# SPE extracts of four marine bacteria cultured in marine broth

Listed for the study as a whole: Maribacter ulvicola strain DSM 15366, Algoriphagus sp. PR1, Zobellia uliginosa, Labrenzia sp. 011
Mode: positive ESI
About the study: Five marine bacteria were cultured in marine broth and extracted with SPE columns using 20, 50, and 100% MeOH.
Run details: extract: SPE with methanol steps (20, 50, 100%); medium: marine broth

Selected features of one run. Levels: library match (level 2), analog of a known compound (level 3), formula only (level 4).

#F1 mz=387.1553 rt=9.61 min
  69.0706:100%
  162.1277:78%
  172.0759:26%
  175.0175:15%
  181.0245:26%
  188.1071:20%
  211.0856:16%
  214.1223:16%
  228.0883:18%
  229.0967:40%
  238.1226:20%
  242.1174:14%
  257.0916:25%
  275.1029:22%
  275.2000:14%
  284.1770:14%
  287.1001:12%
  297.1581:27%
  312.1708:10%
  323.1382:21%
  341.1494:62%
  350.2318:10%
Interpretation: Ion formula probably C20H23N2O6+.

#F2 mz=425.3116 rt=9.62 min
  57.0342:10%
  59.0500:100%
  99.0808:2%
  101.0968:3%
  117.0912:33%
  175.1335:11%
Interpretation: Fragment formulas: 175.1335 C9H19O3+, 117.0912 C6H13O2+, 59.0500 C3H7O+, 57.0342 C3H5O+. PPG (7), CC(O)COC(C)COC(C)COC(C)COC(C)COC(C)COC(C)CO; C21H44O8, [M+H]+. No standard was run.
Structure candidates for C21H44O8 [M+H]+, most likely first: 97% PPG (7), CC(O)COC(C)COC(C)COC(C)COC(C)COC(C)COC(C)CO; 3% other

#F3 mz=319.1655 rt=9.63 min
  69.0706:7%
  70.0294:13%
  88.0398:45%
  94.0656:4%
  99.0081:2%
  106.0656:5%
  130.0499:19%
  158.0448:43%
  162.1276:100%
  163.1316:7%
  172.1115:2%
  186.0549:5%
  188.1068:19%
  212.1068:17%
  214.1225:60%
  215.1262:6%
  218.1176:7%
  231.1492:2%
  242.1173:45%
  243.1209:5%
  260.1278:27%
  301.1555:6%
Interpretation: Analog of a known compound (CC(=O)NC(CC(=O)c1ccccc1N)C(=O)O); mass difference +68.0626, +C5H8. Likely C17H22N2O4, observed as [M+H]+. The link is tentative.

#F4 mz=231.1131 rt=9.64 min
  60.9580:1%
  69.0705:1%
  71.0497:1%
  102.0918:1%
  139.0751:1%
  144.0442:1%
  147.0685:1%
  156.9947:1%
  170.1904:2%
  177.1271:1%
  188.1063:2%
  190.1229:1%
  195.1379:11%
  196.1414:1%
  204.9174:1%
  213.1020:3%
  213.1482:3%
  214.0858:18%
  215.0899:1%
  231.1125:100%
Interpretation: Main product ions: 214.0858 C13H12NO2+, 213.1020 C13H13N2O+. The ion is C13H15N2O2+. Possibly formed in the source.

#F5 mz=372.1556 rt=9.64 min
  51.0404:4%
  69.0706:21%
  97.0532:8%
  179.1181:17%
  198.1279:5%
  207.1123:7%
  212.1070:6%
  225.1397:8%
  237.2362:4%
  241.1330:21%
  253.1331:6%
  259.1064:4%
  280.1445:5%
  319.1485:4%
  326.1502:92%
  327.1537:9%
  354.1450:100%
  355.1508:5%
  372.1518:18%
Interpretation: Likely formula C19H21N3O5 ([M+H]+, ion C19H22N3O5+).

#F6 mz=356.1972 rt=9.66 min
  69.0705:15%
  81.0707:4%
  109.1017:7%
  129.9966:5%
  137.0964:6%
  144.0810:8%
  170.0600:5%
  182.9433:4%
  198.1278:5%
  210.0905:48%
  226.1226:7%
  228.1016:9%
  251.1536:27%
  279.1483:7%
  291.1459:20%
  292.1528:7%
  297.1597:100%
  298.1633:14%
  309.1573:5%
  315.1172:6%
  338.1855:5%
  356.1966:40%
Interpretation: Assigned ions: 297.1597 C18H21N2O2+, 251.1536 C17H19N2+, 228.1016 C14H14NO2+, 210.0905 C14H12NO+, 144.0810 C10H10N+, 69.0705 C5H9+. Likely formula C20H25N3O3 ([M+H]+, ion C20H26N3O3+).

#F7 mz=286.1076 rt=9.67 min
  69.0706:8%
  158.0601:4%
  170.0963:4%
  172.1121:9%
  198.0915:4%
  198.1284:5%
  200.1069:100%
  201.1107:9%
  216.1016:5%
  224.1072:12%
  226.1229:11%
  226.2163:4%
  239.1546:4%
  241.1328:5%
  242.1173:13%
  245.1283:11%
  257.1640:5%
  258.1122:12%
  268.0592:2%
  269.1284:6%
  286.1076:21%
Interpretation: Likely formula C16H15NO4 ([M+H]+, ion C16H16NO4+).

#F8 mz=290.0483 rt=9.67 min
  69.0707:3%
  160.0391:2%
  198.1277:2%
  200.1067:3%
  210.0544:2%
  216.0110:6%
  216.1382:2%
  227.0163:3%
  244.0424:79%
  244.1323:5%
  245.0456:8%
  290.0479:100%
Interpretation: Fragment formulas: 244.0424 C13H10NO2S+, 227.0163 C13H7O2S+, 216.0110 C11H6NO2S+. Likely formula C14H11NO4S ([M+H]+, ion C14H12NO4S+).

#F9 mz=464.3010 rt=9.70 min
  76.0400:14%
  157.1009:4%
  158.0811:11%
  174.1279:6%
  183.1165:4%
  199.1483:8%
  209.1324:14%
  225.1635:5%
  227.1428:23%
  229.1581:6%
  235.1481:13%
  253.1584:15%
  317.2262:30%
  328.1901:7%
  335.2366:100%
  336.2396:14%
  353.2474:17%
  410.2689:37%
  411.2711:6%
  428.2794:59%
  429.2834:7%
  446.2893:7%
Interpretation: The ion is C26H42NO6+.

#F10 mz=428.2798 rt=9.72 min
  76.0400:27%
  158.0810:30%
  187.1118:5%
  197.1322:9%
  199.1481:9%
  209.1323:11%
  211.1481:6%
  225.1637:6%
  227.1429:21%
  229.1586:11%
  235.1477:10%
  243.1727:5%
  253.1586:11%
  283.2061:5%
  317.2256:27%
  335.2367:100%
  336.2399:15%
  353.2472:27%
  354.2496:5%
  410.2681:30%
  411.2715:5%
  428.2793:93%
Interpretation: The ion is C26H38NO4+. Possibly formed in the source. Possibly an in-source product of F9.

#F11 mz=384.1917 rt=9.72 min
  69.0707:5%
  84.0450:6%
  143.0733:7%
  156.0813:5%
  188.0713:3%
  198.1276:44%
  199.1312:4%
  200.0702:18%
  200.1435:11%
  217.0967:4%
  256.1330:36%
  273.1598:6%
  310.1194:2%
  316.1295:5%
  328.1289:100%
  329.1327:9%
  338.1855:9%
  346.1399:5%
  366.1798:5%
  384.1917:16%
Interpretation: Fragments: 328.1289 C17H18N3O4+, 256.1330 C16H18NO2+, 200.0702 C12H10NO2+, 198.1276 C14H16N+. Likely formula C21H25N3O4 ([M+H]+, ion C21H26N3O4+).
Structure candidates for C21H25N3O4 [M+H]+, most likely first: 13% CC(C)=CCc1cccc2c(CC(NC(=O)C3CCC(=O)N3)C(=O)O)c[nH]c12 (in silico); 87% other

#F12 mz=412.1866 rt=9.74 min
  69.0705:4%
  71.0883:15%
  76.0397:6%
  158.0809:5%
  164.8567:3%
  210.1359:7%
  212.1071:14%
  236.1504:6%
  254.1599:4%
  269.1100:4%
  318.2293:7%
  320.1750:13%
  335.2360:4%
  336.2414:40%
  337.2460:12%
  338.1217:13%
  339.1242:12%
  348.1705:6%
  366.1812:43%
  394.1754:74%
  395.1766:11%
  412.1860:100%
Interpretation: The ion is C22H26N3O5+.
Structure candidates for C22H25N3O5 [M+H]+, most likely first: 17% 12,13-dihydroxyfumitremorgin C, COc1ccc2c3c([nH]c2c1)C(C=C(C)C)N1C(=O)C2CCCN2C(=O)C1(O)C3O; 83% other

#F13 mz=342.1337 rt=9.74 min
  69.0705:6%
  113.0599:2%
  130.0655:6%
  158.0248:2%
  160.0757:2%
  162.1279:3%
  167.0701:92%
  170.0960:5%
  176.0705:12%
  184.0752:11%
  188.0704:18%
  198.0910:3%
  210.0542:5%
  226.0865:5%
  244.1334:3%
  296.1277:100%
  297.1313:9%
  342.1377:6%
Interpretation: Likely formula C19H19NO5 ([M+H]+, ion C19H20NO5+).

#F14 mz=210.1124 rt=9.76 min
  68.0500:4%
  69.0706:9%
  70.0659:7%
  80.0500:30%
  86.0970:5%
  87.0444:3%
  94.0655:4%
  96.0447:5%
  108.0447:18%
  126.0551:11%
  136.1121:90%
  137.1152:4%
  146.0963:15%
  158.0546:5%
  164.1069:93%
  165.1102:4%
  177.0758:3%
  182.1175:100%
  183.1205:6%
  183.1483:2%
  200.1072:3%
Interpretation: Likely formula C11H15NO3 ([M+H]+, ion C11H16NO3+). Class: Carboxylic acids and derivatives.
Structure candidates for C11H15NO3 [M+H]+, most likely first: 24% 2-(2-formylpyrrol-1-yl)-4-methylpentanoic acid, CC(C)CC(C(=O)O)n1cccc1C=O; 15% 2-(2-formylpyrrol-1-yl)-3-methylpentanoic acid, CCC(C)C(C(=O)O)n1cccc1C=O; 5% 6-(5-formyl-1H-pyrrol-2-yl)hexanoic acid, O=Cc1ccc(CCCCCC(=O)O)[nH]1; 56% other

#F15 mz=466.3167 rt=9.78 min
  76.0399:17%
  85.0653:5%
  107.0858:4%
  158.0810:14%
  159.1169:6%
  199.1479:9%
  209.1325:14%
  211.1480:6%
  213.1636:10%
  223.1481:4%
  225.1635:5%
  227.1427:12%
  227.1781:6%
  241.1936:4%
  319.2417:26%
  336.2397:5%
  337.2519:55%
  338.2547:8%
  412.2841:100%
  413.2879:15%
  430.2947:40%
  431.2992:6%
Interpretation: [M+H]+ of glycocholic acid (C26H43NO6); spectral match. CC(CCC(=O)NCC(=O)O)C1CCC2C3C(O)CC4CC(O)CCC4(C)C3CC(O)C12C

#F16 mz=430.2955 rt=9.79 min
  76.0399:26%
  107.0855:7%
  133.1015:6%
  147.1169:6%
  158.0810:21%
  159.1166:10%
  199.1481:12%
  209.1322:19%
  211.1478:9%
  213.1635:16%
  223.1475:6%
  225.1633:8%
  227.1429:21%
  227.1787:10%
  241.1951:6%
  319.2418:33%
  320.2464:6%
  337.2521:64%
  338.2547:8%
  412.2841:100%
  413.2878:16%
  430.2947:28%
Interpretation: The ion is C26H40NO4+. Co-elutes with F15, which gives this ion as a fragment: possibly formed in the source.

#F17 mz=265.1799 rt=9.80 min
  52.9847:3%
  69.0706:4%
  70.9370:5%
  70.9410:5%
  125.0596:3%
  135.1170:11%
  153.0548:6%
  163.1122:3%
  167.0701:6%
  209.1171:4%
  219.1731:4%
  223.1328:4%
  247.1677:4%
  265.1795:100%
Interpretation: The ion is C16H25O3+.

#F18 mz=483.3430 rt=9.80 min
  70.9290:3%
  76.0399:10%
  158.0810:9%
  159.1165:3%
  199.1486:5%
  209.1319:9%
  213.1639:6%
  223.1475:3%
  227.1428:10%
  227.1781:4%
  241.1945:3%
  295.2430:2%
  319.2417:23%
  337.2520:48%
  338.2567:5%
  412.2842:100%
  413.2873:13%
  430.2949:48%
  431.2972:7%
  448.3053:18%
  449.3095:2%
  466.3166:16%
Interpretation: Fragments: 412.2842 C26H38NO3+, 337.2520 C24H33O+. Tentative: glycocholic acid (C26H43NO6, [M+NH4]+), CC(CCC(=O)NCC(=O)O)C1CCC2C3C(O)CC4CC(O)CCC4(C)C3CC(O)C12C, or a close isomer.

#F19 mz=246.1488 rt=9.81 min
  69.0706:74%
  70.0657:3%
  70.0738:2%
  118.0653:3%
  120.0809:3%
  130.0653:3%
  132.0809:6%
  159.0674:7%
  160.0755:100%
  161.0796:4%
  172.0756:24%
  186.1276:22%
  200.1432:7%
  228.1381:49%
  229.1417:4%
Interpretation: Likely formula C15H19NO2 ([M+H]+, ion C15H20NO2+).

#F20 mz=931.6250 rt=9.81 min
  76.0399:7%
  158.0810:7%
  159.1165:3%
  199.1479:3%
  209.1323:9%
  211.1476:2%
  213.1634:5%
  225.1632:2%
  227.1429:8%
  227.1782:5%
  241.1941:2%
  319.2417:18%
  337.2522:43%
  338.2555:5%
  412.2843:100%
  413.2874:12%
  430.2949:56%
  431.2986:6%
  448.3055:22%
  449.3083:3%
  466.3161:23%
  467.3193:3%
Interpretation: Fragments: 466.3161 C26H44NO6+, 430.2949 C26H40NO4+, 412.2843 C26H38NO3+, 337.2522 C24H33O+. The ion is C52H87N2O12+.
Structure candidates for C26H43NO6 [2M+H]+, most likely first: 30% glycocholic acid, CC(CCC(=O)NCC(=O)O)C1CCC2C3C(O)CC4CC(O)CCC4(C)C3CC(O)C12C; 8% CC(CCC(=O)NCC(=O)O)C1CCC2C3(O)CCC4CC(O)CCC4(C)C3CC(O)C12C; 5% glycohyocholic acid, CC(CCC(=O)NCC(=O)O)C1CCC2C3C(O)C(O)C4CC(O)CCC4(C)C3CCC12C; 57% other
